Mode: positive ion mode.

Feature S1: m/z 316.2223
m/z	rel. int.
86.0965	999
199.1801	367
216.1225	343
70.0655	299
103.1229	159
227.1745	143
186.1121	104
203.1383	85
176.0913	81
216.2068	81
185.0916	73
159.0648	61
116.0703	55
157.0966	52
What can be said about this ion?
Ion C15H30N3O4+, likely [M+H]+ of C15H29N3O4; structure open. Observed at 383 s.
Possible structures for C15H29N3O4 [M+H]+ (probability): 0.08 Ile-Ile-Ala, CCC(C)C(N)C(=O)NC(C(=O)NC(C)C(=O)O)C(C)CC; 0.06 Leu-Leu-Ala, CC(C)CC(N)C(=O)NC(CC(C)C)C(=O)NC(C)C(=O)O; 0.06 Ile-Leu-Ala, CCC(C)C(N)C(=O)NC(CC(C)C)C(=O)NC(C)C(=O)O; 0.05 Leu-Ile-Ala, CCC(C)C(NC(=O)C(N)CC(C)C)C(=O)NC(C)C(=O)O; 0.75 something else
Assigned peaks: m/z 70.0655 C4H8N+; m/z 86.0965 C5H12N+; m/z 103.1229 C5H15N2+; m/z 116.0703 C5H10NO2+; m/z 157.0966 C7H13N2O2+; m/z 159.0648 C7H11O4+; m/z 176.0913 C7H14NO4+; m/z 185.0916 C8H13N2O3+; m/z 186.1121 C9H16NO3+; m/z 199.1801 C11H23N2O+; m/z 203.1383 C9H19N2O3+; m/z 216.1225 C10H18NO4+; m/z 216.2068 C11H26N3O+; m/z 227.1745 C12H23N2O2+ loss of C3H7NO2

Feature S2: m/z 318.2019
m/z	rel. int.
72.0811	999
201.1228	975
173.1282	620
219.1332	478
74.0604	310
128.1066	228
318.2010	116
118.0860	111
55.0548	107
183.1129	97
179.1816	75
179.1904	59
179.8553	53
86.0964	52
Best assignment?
Ion C14H28N3O5+, likely [M+H]+ of C14H27N3O5; structure open. Observed at 378 s.
Possible structures for C14H27N3O5 [M+H]+ (probability): 0.49 Val-Thr-Val, CC(C)C(N)C(=O)NC(C(=O)NC(C(=O)O)C(C)C)C(C)O; 0.51 something else
Assigned peaks: m/z 55.0548 C4H7+; m/z 72.0811 C4H10N+; m/z 74.0604 C3H8NO+; m/z 86.0964 C5H12N+; m/z 118.0860 C5H12NO2+; m/z 128.1066 C7H14NO+; m/z 173.1282 C8H17N2O2+; m/z 183.1129 C9H15N2O2+; m/z 201.1228 C9H17N2O3+; m/z 219.1332 C9H19N2O4+ loss of C5H9NO; m/z 318.2010 C14H28N3O5+ precursor

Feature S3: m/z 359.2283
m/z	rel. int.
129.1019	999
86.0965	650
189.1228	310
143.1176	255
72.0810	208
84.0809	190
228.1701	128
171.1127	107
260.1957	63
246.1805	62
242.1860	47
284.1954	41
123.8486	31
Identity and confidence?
Ion C16H31N4O5+, likely [M+H]+ of C16H30N4O5; structure open. Observed at 383 s.
Assigned peaks: m/z 72.0810 C4H10N+; m/z 84.0809 C5H10N+; m/z 86.0965 C5H12N+; m/z 129.1019 C6H13N2O+; m/z 143.1176 C7H15N2O+; m/z 171.1127 C8H15N2O2+; m/z 189.1228 C8H17N2O3+; m/z 228.1701 C11H22N3O2+; m/z 242.1860 C12H24N3O2+; m/z 246.1805 C11H24N3O3+; m/z 260.1957 C12H26N3O3+ loss of C4H5NO2; m/z 284.1954 C14H26N3O3+ loss of C2H5NO2

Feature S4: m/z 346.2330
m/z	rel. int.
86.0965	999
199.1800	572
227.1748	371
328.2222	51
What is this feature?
Ion C16H32N3O5+, likely [M+H]+ of C16H31N3O5; structure open. Observed at 389 s.
Assigned peaks: m/z 86.0965 C5H12N+; m/z 199.1800 C11H23N2O+; m/z 227.1748 C12H23N2O2+; m/z 328.2222 C16H30N3O4+ loss of H2O

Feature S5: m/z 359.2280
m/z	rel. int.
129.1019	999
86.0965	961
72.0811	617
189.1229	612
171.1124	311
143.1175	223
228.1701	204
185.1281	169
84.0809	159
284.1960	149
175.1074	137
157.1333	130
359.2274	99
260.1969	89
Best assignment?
Ion C16H31N4O5+, likely [M+H]+ of C16H30N4O5; structure open. Observed at 392 s.
Assigned peaks: m/z 72.0811 C4H10N+; m/z 84.0809 C5H10N+; m/z 86.0965 C5H12N+; m/z 129.1019 C6H13N2O+; m/z 143.1175 C7H15N2O+; m/z 157.1333 C8H17N2O+; m/z 171.1124 C8H15N2O2+; m/z 175.1074 C7H15N2O3+; m/z 185.1281 C9H17N2O2+; m/z 189.1229 C8H17N2O3+; m/z 228.1701 C11H22N3O2+; m/z 260.1969 C12H26N3O3+ loss of C4H5NO2; m/z 284.1960 C14H26N3O3+ loss of C2H5NO2; m/z 359.2274 C16H31N4O5+ precursor

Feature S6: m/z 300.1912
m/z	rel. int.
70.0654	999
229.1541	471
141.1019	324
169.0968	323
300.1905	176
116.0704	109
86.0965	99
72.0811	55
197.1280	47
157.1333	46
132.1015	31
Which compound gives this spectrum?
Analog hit: diprotin A | CCC(C)C(N)C(=O)N1CCCC1C(=O)NC(C(=O)O)C(C)CC | [M+H]+ | delta -42.0470 | -C3H6. So [M+H]+ of C14H25N3O4. Treat the relationship as a lead only. Observed at 385 s.
Assigned peaks: m/z 70.0654 C4H8N+; m/z 72.0811 C4H10N+; m/z 86.0965 C5H12N+; m/z 116.0704 C5H10NO2+; m/z 132.1015 C6H14NO2+; m/z 141.1019 C7H13N2O+; m/z 169.0968 C8H13N2O2+; m/z 229.1541 C11H21N2O3+ loss of C3H5NO; m/z 300.1905 C14H26N3O4+ precursor

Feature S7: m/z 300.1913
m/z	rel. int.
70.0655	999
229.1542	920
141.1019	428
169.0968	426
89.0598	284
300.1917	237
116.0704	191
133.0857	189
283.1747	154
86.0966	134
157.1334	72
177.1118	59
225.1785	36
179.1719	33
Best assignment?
Ion C14H26N3O4+, likely [M+H]+ of C14H25N3O4; structure open. Observed at 379 s.
Possible structures for C14H25N3O4 [M+H]+ (probability): 0.48 Ala-Pro-Ile, CCC(C)C(NC(=O)C1CCCN1C(=O)C(C)N)C(=O)O; 0.12 Ala-Pro-Leu, CC(C)CC(NC(=O)C1CCCN1C(=O)C(C)N)C(=O)O; 0.40 something else
Assigned peaks: m/z 70.0655 C4H8N+; m/z 86.0966 C5H12N+; m/z 116.0704 C5H10NO2+; m/z 141.1019 C7H13N2O+; m/z 157.1334 C8H17N2O+; m/z 169.0968 C8H13N2O2+; m/z 229.1542 C11H21N2O3+ loss of C3H5NO; m/z 300.1917 C14H26N3O4+ precursor

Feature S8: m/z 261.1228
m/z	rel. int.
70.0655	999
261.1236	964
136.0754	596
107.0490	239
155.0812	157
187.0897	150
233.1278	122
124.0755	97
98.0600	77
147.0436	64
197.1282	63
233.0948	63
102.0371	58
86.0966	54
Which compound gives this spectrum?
cyclo(tyrosyl-prolyl), O=C1NC(Cc2ccc(O)cc2)C(=O)N2CCCC12 or a close isomer (C14H16N2O3, [M+H]+). Observed at 373 s.
Possible structures for C14H16N2O3 [M+H]+ (probability): 0.97 cyclo(tyrosyl-prolyl), O=C1NC(Cc2ccc(O)cc2)C(=O)N2CCCC12; 0.03 something else
Assigned peaks: m/z 70.0655 C4H8N+; m/z 86.0966 C5H12N+; m/z 98.0600 C5H8NO+; m/z 107.0490 C7H7O+; m/z 124.0755 C7H10NO+; m/z 136.0754 C8H10NO+; m/z 147.0436 C9H7O2+; m/z 155.0812 C7H11N2O2+; m/z 233.1278 C13H17N2O2+ loss of CO; m/z 261.1236 C14H17N2O3+ precursor

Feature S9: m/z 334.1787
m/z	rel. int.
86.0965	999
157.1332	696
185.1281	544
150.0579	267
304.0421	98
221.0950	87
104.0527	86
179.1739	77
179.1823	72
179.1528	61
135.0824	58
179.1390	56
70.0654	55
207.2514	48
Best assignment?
Ion C14H28N3O4S+, likely [M+H]+ of C14H27N3O4S; structure open. Observed at 408 s.
Possible structures for C14H27N3O4S [M+H]+ (probability): 0.50 Ile-Ala-Met, CCC(C)C(N)C(=O)NC(C)C(=O)NC(CCSC)C(=O)O; 0.50 something else
Assigned peaks: m/z 70.0654 C4H8N+; m/z 86.0965 C5H12N+; m/z 104.0527 C4H10NS+; m/z 150.0579 C5H12NO2S+; m/z 157.1332 C8H17N2O+; m/z 179.1390 C7H19N2O3+; m/z 185.1281 C9H17N2O2+; m/z 221.0950 C8H17N2O3S+

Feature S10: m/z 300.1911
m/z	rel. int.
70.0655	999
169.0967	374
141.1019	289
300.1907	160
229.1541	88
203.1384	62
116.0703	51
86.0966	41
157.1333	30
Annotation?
Ion C14H26N3O4+, likely [M+H]+ of C14H25N3O4; structure open. Observed at 387 s.
Possible structures for C14H25N3O4 [M+H]+ (probability): 0.20 Ala-Ile-Pro, CCC(C)C(NC(=O)C(C)N)C(=O)N1CCCC1C(=O)O; 0.07 Ala-Leu-Pro, CC(C)CC(NC(=O)C(C)N)C(=O)N1CCCC1C(=O)O; 0.73 something else
Assigned peaks: m/z 70.0655 C4H8N+; m/z 86.0966 C5H12N+; m/z 116.0703 C5H10NO2+; m/z 141.1019 C7H13N2O+; m/z 169.0967 C8H13N2O2+; m/z 203.1384 C9H19N2O3+ loss of C5H7NO; m/z 229.1541 C11H21N2O3+ loss of C3H5NO; m/z 300.1907 C14H26N3O4+ precursor

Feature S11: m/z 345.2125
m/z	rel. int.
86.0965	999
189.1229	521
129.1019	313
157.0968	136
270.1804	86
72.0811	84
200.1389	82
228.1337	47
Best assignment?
Ion C15H29N4O5+, likely [M+H]+ of C15H28N4O5; structure open. Observed at 399 s.
Assigned peaks: m/z 72.0811 C4H10N+; m/z 86.0965 C5H12N+; m/z 129.1019 C6H13N2O+; m/z 157.0968 C7H13N2O2+; m/z 189.1229 C8H17N2O3+; m/z 200.1389 C9H18N3O2+; m/z 228.1337 C10H18N3O3+; m/z 270.1804 C13H24N3O3+ loss of C2H5NO2

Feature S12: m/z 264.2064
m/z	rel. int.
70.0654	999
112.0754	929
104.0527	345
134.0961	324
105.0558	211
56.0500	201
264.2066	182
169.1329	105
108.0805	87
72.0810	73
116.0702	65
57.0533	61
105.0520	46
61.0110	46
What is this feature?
The ion is C15H26N3O+. Observed at 406 s.
Assigned peaks: m/z 56.0500 C3H6N+; m/z 70.0654 C4H8N+; m/z 72.0810 C4H10N+; m/z 108.0805 C7H10N+; m/z 112.0754 C6H10NO+; m/z 134.0961 C9H12N+; m/z 169.1329 C9H17N2O+ loss of C6H9N; m/z 264.2066 C15H26N3O+ precursor

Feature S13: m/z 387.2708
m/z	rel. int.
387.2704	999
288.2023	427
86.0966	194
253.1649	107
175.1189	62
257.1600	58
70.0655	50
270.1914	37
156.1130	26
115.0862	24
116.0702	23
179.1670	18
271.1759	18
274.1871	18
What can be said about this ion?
Ion C17H35N6O4+, likely [M+H]+ of C17H34N6O4; structure open. Observed at 384 s.
Assigned peaks: m/z 70.0655 C4H8N+; m/z 86.0966 C5H12N+; m/z 115.0862 C5H11N2O+; m/z 116.0702 C5H10NO2+; m/z 156.1130 C7H14N3O+; m/z 175.1189 C6H15N4O2+; m/z 253.1649 C12H21N4O2+; m/z 257.1600 C11H21N4O3+; m/z 270.1914 C12H24N5O2+; m/z 271.1759 C12H23N4O3+; m/z 274.1871 C11H24N5O3+; m/z 288.2023 C12H26N5O3+ loss of C5H9NO; m/z 387.2704 C17H35N6O4+ precursor

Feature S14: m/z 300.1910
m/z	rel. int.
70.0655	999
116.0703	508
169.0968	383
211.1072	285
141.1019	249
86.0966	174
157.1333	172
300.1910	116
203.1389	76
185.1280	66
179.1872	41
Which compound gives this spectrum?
Ion C14H26N3O4+, likely [M+H]+ of C14H25N3O4; structure open. Observed at 397 s.
Possible structures for C14H25N3O4 [M+H]+ (probability): 0.20 Ala-Ile-Pro, CCC(C)C(NC(=O)C(C)N)C(=O)N1CCCC1C(=O)O; 0.07 Ala-Leu-Pro, CC(C)CC(NC(=O)C(C)N)C(=O)N1CCCC1C(=O)O; 0.73 something else
Assigned peaks: m/z 70.0655 C4H8N+; m/z 86.0966 C5H12N+; m/z 116.0703 C5H10NO2+; m/z 141.1019 C7H13N2O+; m/z 157.1333 C8H17N2O+; m/z 169.0968 C8H13N2O2+; m/z 185.1280 C9H17N2O2+; m/z 203.1389 C9H19N2O3+ loss of C5H7NO; m/z 211.1072 C10H15N2O3+ loss of C4H11NO; m/z 300.1910 C14H26N3O4+ precursor

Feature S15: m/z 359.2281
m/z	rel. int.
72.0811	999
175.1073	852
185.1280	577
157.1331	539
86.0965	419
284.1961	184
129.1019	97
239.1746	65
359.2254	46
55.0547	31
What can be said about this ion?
Ion C16H31N4O5+, likely [M+H]+ of C16H30N4O5; structure open. Likely class: Polypeptides. Observed at 395 s.
Possible structures for C16H30N4O5 [M+H]+ (probability): 0.14 CCC(C)C(NC(=O)C(C)N)C(=O)NCC(=O)NC(C(=O)O)C(C)C (in silico); 0.05 CC(C)CC(N)C(=O)NC(C)C(=O)NCC(=O)NC(C(=O)O)C(C)C; 0.81 something else
Assigned peaks: m/z 72.0811 C4H10N+; m/z 86.0965 C5H12N+; m/z 129.1019 C6H13N2O+; m/z 157.1331 C8H17N2O+; m/z 175.1073 C7H15N2O3+; m/z 185.1280 C9H17N2O2+; m/z 239.1746 C13H23N2O2+; m/z 284.1961 C14H26N3O3+ loss of C2H5NO2; m/z 359.2254 C16H31N4O5+ precursor

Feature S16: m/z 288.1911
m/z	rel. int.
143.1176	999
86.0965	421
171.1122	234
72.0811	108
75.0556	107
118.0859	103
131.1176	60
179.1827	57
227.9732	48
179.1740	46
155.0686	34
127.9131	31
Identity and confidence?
Ion C13H26N3O4+, likely [M+H]+ of C13H25N3O4; structure open. Observed at 402 s.
Possible structures for C13H25N3O4 [M+H]+ (probability): 0.23 Gly-Ile-Val, CCC(C)C(NC(=O)CN)C(=O)NC(C(=O)O)C(C)C; 0.07 Gly-Leu-Val, CC(C)CC(NC(=O)CN)C(=O)NC(C(=O)O)C(C)C; 0.70 something else
Assigned peaks: m/z 72.0811 C4H10N+; m/z 75.0556 C2H7N2O+; m/z 86.0965 C5H12N+; m/z 118.0859 C5H12NO2+; m/z 131.1176 C6H15N2O+; m/z 143.1176 C7H15N2O+; m/z 171.1122 C8H15N2O2+

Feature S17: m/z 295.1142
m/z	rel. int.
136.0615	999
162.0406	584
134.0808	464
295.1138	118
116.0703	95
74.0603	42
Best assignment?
Ion C11H15N6O4+, likely [M+H]+ of C11H14N6O4; structure open. Observed at 392 s.
Possible structures for C11H14N6O4 [M+H]+ (probability): 0.21 COC(=O)C(NC(=O)Nc1ncnc2nc[nH]c12)C(C)O (in silico); 0.79 something else
Assigned peaks: m/z 74.0603 C3H8NO+; m/z 116.0703 C5H10NO2+; m/z 134.0808 C5H12NO3+; m/z 136.0615 C5H6N5+; m/z 162.0406 C6H4N5O+; m/z 295.1138 C11H15N6O4+ precursor

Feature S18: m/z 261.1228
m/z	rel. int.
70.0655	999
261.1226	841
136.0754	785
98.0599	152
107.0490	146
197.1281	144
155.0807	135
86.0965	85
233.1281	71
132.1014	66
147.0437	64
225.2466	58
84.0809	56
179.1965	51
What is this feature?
Tentative: cyclo(tyrosyl-prolyl) (C14H16N2O3, [M+H]+), c1(O)ccc(CC2NC(=O)C3CCCN3C2=O)cc1, or a close isomer. Observed at 377 s.
Assigned peaks: m/z 70.0655 C4H8N+; m/z 98.0599 C5H8NO+; m/z 107.0490 C7H7O+; m/z 136.0754 C8H10NO+; m/z 147.0437 C9H7O2+; m/z 155.0807 C7H11N2O2+; m/z 233.1281 C13H17N2O2+ loss of CO; m/z 261.1226 C14H17N2O3+ precursor

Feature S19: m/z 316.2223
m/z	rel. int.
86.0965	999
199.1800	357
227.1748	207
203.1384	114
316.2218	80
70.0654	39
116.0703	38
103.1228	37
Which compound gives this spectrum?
Ion C15H30N3O4+, likely [M+H]+ of C15H29N3O4; structure open. Likely class: Polypeptides. Observed at 392 s.
Possible structures for C15H29N3O4 [M+H]+ (probability): 0.09 Ile-Ile-Ala, CCC(C)C(N)C(=O)NC(C(=O)NC(C)C(=O)O)C(C)CC; 0.06 Leu-Leu-Ala, CC(C)CC(N)C(=O)NC(CC(C)C)C(=O)NC(C)C(=O)O; 0.06 Ile-Leu-Ala, CCC(C)C(N)C(=O)NC(CC(C)C)C(=O)NC(C)C(=O)O; 0.05 Leu-Ile-Ala, CCC(C)C(NC(=O)C(N)CC(C)C)C(=O)NC(C)C(=O)O; 0.74 something else
Assigned peaks: m/z 86.0965 C5H12N+; m/z 199.1800 C11H23N2O+; m/z 203.1384 C9H19N2O3+; m/z 227.1748 C12H23N2O2+ loss of C3H7NO2; m/z 316.2218 C15H30N3O4+ precursor

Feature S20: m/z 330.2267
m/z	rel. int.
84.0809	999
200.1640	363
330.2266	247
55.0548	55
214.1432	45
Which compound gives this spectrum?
The ion is C17H32NO5+. Observed at 375 s.
Assigned peaks: m/z 55.0548 C4H7+; m/z 84.0809 C5H10N+; m/z 200.1640 C11H22NO2+; m/z 214.1432 C11H20NO3+; m/z 330.2266 C17H32NO5+ precursor

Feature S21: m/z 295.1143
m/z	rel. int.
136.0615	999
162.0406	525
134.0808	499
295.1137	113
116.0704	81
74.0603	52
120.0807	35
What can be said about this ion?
Ion C11H15N6O4+, likely [M+H]+ of C11H14N6O4; structure open. Observed at 386 s.
Possible structures for C11H14N6O4 [M+H]+ (probability): 0.21 COC(=O)C(NC(=O)Nc1ncnc2nc[nH]c12)C(C)O (in silico); 0.79 something else
Assigned peaks: m/z 74.0603 C3H8NO+; m/z 116.0704 C5H10NO2+; m/z 134.0808 C5H12NO3+; m/z 136.0615 C5H6N5+; m/z 162.0406 C6H4N5O+; m/z 295.1137 C11H15N6O4+ precursor

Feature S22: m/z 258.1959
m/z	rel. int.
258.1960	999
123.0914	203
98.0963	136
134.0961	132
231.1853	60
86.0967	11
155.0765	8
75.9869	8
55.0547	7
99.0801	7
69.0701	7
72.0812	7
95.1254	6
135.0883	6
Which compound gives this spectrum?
Tentative composition C16H24N3+. Observed at 410 s.
Assigned peaks: m/z 86.0967 C5H12N+; m/z 98.0963 C6H12N+; m/z 123.0914 C7H11N2+; m/z 134.0961 C9H12N+; m/z 231.1853 C15H23N2+ loss of HCN; m/z 258.1960 C16H24N3+ precursor

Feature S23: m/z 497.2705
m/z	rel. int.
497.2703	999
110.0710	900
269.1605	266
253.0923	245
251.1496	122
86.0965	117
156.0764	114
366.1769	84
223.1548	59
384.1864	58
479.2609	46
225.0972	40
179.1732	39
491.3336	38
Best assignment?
Ion C22H37N6O7+, likely [M+H]+ of C22H36N6O7; structure open. Likely class: Polypeptides. Observed at 391 s.
Assigned peaks: m/z 86.0965 C5H12N+; m/z 110.0710 C5H8N3+; m/z 156.0764 C6H10N3O2+; m/z 223.1548 C11H19N4O+; m/z 251.1496 C12H19N4O2+; m/z 253.0923 C10H13N4O4+; m/z 269.1605 C12H21N4O3+; m/z 366.1769 C16H24N5O5+; m/z 384.1864 C16H26N5O6+; m/z 479.2609 C22H35N6O6+ loss of H2O; m/z 497.2703 C22H37N6O7+ precursor

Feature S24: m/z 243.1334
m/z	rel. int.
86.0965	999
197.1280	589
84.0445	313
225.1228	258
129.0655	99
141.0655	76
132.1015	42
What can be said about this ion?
The ion is C11H19N2O4+. Observed at 401 s.
Assigned peaks: m/z 84.0445 C4H6NO+; m/z 86.0965 C5H12N+; m/z 129.0655 C5H9N2O2+; m/z 132.1015 C6H14NO2+; m/z 141.0655 C6H9N2O2+; m/z 197.1280 C10H17N2O2+ loss of CH2O2; m/z 225.1228 C11H17N2O3+ loss of H2O

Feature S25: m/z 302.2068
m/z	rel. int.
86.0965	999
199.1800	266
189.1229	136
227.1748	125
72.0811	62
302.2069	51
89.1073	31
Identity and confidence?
Ion C14H28N3O4+, likely [M+H]+ of C14H27N3O4; structure open. Observed at 377 s.
Assigned peaks: m/z 72.0811 C4H10N+; m/z 86.0965 C5H12N+; m/z 189.1229 C8H17N2O3+; m/z 199.1800 C11H23N2O+; m/z 227.1748 C12H23N2O2+ loss of C2H5NO2; m/z 302.2069 C14H28N3O4+ precursor

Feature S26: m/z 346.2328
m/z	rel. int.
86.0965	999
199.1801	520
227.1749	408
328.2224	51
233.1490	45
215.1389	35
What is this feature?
Ion C16H32N3O5+, likely [M+H]+ of C16H31N3O5; structure open. Observed at 375 s.
Assigned peaks: m/z 86.0965 C5H12N+; m/z 199.1801 C11H23N2O+; m/z 227.1749 C12H23N2O2+; m/z 233.1490 C10H21N2O4+; m/z 328.2224 C16H30N3O4+ loss of H2O

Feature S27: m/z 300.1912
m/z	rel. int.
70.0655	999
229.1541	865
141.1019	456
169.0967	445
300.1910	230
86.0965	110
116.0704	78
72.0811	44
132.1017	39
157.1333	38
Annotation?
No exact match. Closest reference: diprotin A, CCC(C)C(N)C(=O)N1CCCC1C(=O)NC(C(=O)O)C(C)CC ([M+H]+ 342.2387), shifted by -42.0470 (-C3H6). So [M+H]+ of C14H25N3O4. Observed at 384 s.
Assigned peaks: m/z 70.0655 C4H8N+; m/z 72.0811 C4H10N+; m/z 86.0965 C5H12N+; m/z 116.0704 C5H10NO2+; m/z 132.1017 C6H14NO2+; m/z 141.1019 C7H13N2O+; m/z 169.0967 C8H13N2O2+; m/z 229.1541 C11H21N2O3+ loss of C3H5NO; m/z 300.1910 C14H26N3O4+ precursor

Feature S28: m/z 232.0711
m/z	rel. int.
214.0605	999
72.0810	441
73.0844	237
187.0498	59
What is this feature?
No annotation. Observed at 377 s.

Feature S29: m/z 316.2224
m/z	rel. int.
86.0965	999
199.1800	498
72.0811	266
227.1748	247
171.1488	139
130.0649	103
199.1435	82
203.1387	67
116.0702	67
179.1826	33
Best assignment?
Ion C15H30N3O4+, likely [M+H]+ of C15H29N3O4; structure open. Observed at 399 s.
Assigned peaks: m/z 72.0811 C4H10N+; m/z 86.0965 C5H12N+; m/z 116.0702 C5H10NO2+; m/z 130.0649 C9H8N+; m/z 171.1488 C9H19N2O+; m/z 199.1435 C10H19N2O2+; m/z 199.1800 C11H23N2O+; m/z 203.1387 C9H19N2O3+; m/z 227.1748 C12H23N2O2+ loss of C3H7NO2

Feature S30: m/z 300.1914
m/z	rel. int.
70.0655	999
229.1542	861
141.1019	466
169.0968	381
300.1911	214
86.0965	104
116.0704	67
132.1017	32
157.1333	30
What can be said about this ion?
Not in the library, but it fragments like diprotin A (CCC(C)C(N)C(=O)N1CCCC1C(=O)NC(C(=O)O)C(C)CC) offset by -42.0470 = -C3H6. Likely C14H25N3O4, observed as [M+H]+. Observed at 382 s.
Assigned peaks: m/z 70.0655 C4H8N+; m/z 86.0965 C5H12N+; m/z 116.0704 C5H10NO2+; m/z 132.1017 C6H14NO2+; m/z 141.1019 C7H13N2O+; m/z 169.0968 C8H13N2O2+; m/z 229.1542 C11H21N2O3+ loss of C3H5NO; m/z 300.1911 C14H26N3O4+ precursor

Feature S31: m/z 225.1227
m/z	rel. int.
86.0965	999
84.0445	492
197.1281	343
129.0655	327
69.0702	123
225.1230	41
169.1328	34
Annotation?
The ion is C11H17N2O3+. Observed at 396 s.
Assigned peaks: m/z 69.0702 C5H9+; m/z 84.0445 C4H6NO+; m/z 86.0965 C5H12N+; m/z 129.0655 C5H9N2O2+ loss of C6H8O; m/z 197.1281 C10H17N2O2+ loss of CO; m/z 225.1230 C11H17N2O3+ precursor

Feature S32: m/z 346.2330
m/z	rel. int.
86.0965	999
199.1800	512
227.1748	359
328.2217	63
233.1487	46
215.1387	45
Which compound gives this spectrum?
Ion C16H32N3O5+, likely [M+H]+ of C16H31N3O5; structure open. Likely class: Polypeptides. Observed at 387 s.
Assigned peaks: m/z 86.0965 C5H12N+; m/z 199.1800 C11H23N2O+; m/z 215.1387 C10H19N2O3+; m/z 227.1748 C12H23N2O2+; m/z 233.1487 C10H21N2O4+; m/z 328.2217 C16H30N3O4+ loss of H2O

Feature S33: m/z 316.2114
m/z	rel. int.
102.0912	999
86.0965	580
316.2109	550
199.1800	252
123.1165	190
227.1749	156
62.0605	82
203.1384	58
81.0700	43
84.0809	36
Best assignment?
Ion C16H30NO5+, likely [M+H]+ of C16H29NO5; structure open. Likely class: Fatty Acyls. Observed at 410 s.
Possible structures for C16H29NO5 [M+H]+ (probability): 0.10 COC(=O)CCC(=O)OCCN1C(C)(C)CC(O)CC1(C)C; 0.04 CC1(C)CC(OC(=O)CCCC(=O)O)CC(C)(C)N1CCO (in silico); 0.04 COC(=O)CCC(=O)OC1CC(C)(C)N(CCO)C(C)(C)C1 (in silico); 0.82 something else
Assigned peaks: m/z 62.0605 C2H8NO+; m/z 81.0700 C6H9+; m/z 86.0965 C5H12N+; m/z 102.0912 C5H12NO+; m/z 123.1165 C9H15+; m/z 316.2109 C16H30NO5+ precursor

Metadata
Sample metadata: method: positive ionization, MS/MS, C18 HPLC-HRMS; run type: pooled QC
Title: Comparative metabolomics with Metaboseek reveals functions of peroxisomal alpha-oxidation in C. elegans
Accession: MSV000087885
